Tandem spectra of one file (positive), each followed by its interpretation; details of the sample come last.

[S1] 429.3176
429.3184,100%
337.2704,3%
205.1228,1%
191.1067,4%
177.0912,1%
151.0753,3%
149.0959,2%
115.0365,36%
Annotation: Likely formula C22H46O6 ([M+Na]+, ion C22H46NaO6+). Retention 6.8 min.

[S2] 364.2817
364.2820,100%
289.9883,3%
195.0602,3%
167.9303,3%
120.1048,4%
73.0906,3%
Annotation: No annotation. Retention 6.8 min.

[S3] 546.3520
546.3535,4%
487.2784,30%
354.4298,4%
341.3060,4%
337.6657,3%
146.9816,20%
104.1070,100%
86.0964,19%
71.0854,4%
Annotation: [M+Na]+ of LPC 18:0, C26H54NO7P; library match, given at the level the spectrum supports. The spectrum gives chain length, not branching or attachment site. Belongs to lysophosphatidylcholine. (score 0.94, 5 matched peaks). Retention 6.9 min.

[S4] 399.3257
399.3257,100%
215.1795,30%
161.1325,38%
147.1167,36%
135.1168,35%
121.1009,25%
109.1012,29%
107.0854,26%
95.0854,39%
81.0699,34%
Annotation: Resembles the [M+H-2H2O]+ spectrum of ChenoDeoxyCholic acid (CC(CCC(=O)O)C1CCC2C3C(O)CC4CC(O)CCC4(C)C3CCC12C, m/z 357.2788); the precursor differs by +C3H6. That gives C27H43O2+. Retention 6.7 min.

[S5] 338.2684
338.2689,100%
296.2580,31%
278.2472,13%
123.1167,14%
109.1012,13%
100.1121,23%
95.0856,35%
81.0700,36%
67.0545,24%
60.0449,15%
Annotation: Peaks explained: 296.2580 C18H34NO2+, 95.0856 C7H11+, 81.0700 C6H9+, 67.0545 C5H7+. The ion is C20H36NO3+. Retention 6.9 min.

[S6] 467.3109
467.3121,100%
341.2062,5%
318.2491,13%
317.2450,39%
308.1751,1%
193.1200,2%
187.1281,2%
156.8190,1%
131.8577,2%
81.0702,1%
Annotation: Not annotated. Retention 6.9 min.

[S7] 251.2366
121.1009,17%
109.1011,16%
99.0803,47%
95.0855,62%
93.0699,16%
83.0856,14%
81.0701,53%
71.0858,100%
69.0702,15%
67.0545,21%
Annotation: Fragment formulas: 121.1009 C9H13+, 99.0803 C6H11O+, 95.0855 C7H11+, 81.0701 C6H9+, 71.0858 C5H11+, 67.0545 C5H7+. The ion is C17H31O+. Retention 6.8 min.

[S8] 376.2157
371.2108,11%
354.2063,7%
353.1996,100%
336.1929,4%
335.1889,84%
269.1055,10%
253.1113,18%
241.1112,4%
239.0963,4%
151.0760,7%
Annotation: Unknown. Retention 6.8 min.

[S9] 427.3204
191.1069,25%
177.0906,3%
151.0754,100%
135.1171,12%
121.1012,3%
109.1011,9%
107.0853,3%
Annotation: Fragments: 191.1069 C12H15O2+, 151.0754 C9H11O2+, 135.1171 C10H15+, 109.1011 C8H13+. The ion is C28H43O3+. Class: Prenol lipids. Retention 6.9 min.

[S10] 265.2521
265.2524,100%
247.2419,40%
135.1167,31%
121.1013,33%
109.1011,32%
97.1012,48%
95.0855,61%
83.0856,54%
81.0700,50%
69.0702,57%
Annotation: Main product ions: 95.0855 C7H11+, 83.0856 C6H11+, 69.0702 C5H9+. The ion is C18H33O+. Class: Fatty Acyls. Retention 6.9 min.

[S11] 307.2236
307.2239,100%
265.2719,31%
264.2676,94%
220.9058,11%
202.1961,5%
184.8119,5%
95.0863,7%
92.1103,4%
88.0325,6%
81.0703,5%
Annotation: No confident match or formula. Retention 6.8 min.

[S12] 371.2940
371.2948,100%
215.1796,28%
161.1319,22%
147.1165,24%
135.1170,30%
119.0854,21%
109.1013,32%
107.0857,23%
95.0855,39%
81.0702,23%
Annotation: Peaks explained: 135.1170 C10H15+, 109.1013 C8H13+, 95.0855 C7H11+. The ion is C25H39O2+. Class: Steroids and steroid derivatives. Retention 6.7 min.

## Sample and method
Organism: Homo sapiens
MS platform: Q Exactive
Preparation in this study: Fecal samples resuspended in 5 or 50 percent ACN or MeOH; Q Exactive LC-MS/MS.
Material: feces
Extract: 5% methanol
Project: Fecal characterization test dataset
